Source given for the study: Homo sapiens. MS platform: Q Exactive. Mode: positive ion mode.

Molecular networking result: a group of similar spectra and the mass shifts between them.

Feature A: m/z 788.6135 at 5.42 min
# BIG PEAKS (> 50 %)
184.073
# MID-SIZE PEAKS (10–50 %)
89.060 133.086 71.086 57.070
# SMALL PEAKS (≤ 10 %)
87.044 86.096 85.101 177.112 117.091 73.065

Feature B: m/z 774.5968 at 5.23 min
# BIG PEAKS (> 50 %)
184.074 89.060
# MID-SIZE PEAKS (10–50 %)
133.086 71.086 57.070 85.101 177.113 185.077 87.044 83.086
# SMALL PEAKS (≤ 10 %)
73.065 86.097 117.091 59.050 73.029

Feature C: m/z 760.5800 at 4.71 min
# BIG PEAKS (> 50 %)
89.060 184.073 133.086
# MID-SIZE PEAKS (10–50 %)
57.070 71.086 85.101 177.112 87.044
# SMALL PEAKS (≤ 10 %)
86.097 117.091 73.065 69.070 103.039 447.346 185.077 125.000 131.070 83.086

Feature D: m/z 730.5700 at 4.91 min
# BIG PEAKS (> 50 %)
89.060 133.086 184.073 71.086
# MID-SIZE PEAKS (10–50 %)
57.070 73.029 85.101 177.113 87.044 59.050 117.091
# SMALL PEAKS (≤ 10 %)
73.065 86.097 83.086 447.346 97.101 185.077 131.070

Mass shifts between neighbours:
C = D +CH2O (30.010)
A = C +C2H4 (28.034)
B = D +C2H4O (44.027)

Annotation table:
C: Fragments: 184.073 C5H15NO4P+, 85.101 C6H13+, 71.086 C5H11+, 57.070 C4H9+. phosphatidylcholine; PC 34:1; C42H82NO8P; [M+H]+.
D: Formula only (level 4): ion C41H81NO7P+; adduct uncertain.
A: PC 36:1, C44H86NO8P, [M+H]+; phosphatidylcholine by its class-specific fragments. Only the total of carbons and double bonds is known.
B: Peaks explained: 184.074 C5H15NO4P+, 87.044 C4H7O2+, 85.101 C6H13+, 83.086 C6H11+, 71.086 C5H11+, 57.070 C4H9+. phosphatidylcholine; PC 35:1; C43H84NO8P; [M+H]+.
